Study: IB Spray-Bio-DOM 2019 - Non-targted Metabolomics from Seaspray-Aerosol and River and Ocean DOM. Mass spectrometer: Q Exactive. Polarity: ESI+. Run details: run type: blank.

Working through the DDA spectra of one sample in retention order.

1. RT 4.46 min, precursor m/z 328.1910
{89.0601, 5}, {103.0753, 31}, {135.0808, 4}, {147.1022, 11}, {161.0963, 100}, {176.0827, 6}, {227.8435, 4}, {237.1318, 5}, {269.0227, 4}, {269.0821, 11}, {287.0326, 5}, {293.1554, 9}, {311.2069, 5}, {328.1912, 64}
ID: C20H26NO3+; most likely C20H22O3 as [M+NH4]+. No structure assigned. (p = 0.94).
Assigned peaks: 328.1912 C20H26NO3+ (precursor) | 161.0963 C11H13O+ | 147.1022 C7H15O3+ | 103.0753 C5H11O2+

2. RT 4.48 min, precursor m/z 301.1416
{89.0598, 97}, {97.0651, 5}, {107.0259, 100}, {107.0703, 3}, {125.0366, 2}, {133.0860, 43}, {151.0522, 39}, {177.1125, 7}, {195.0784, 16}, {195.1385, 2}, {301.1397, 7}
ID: C12H26ClO6+; most likely C12H25ClO6 as [M+H]+. No structure assigned. (p = 0.92).
Structure candidates for C12H25ClO6 [M+H]+, most likely first: OCCOCCOCCOCCOCCOCCCl, p=48% | not listed, p=52%
Assigned peaks: 301.1397 C12H26ClO6+ (precursor) | 195.0784 C8H16ClO3+ | 177.1125 C8H17O4+ | 151.0522 C6H12ClO2+ | 133.0860 C6H13O3+ | 107.0259 C4H8ClO+ | 97.0651 C6H9O+ | 89.0598 C4H9O2+

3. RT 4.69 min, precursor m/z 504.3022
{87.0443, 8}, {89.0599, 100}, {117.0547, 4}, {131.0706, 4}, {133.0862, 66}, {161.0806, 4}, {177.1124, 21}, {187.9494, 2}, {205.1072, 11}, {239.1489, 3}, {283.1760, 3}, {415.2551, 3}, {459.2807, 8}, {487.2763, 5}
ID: Level 3: related to the [M+NH4]+ ion of undecaethylene glycol, OCCOCCOCCOCCOCCOCCOCCOCCOCCOCCOCCO, with -CH4 (-16.0313 Da). Ion C21H46NO12+, neutral C21H42O12. The link is tentative.
Assigned peaks: 487.2763 C21H43O12+ (loss of NH3) | 205.1072 C9H17O5+ | 177.1124 C8H17O4+ | 161.0806 C7H13O4+ | 133.0862 C6H13O3+ | 131.0706 C6H11O3+ | 117.0547 C5H9O3+ | 89.0599 C4H9O2+ | 87.0443 C4H7O2+

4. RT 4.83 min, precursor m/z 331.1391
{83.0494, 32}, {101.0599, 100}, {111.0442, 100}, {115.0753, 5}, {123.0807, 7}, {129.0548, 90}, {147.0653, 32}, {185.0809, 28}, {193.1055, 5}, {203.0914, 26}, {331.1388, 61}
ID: Tentative composition C15H23O8+. (p = 0.59).
Assigned peaks: 331.1388 C15H23O8+ (precursor) | 203.0914 C9H15O5+ | 185.0809 C9H13O4+ | 147.0653 C6H11O4+ | 129.0548 C6H9O3+ | 123.0807 C8H11O+ | 115.0753 C6H11O2+ | 111.0442 C6H7O2+ | 101.0599 C5H9O2+ | 83.0494 C5H7O+

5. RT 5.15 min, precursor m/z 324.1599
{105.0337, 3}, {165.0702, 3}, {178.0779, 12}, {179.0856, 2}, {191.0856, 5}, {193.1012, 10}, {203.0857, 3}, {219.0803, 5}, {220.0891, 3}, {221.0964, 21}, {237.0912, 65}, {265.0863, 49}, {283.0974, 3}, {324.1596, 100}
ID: Ion formula C20H22NO3+; adduct and structure open. (p = 1.00).
Assigned peaks: 324.1596 C20H22NO3+ (precursor) | 265.0863 C17H13O3+ (loss of C3H9N) | 237.0912 C16H13O2+ (loss of C4H9NO) | 221.0964 C16H13O+ | 219.0803 C16H11O+ | 193.1012 C15H13+ | 191.0856 C15H11+ | 178.0779 C14H10+• | 165.0702 C13H9+ | 105.0337 C7H5O+
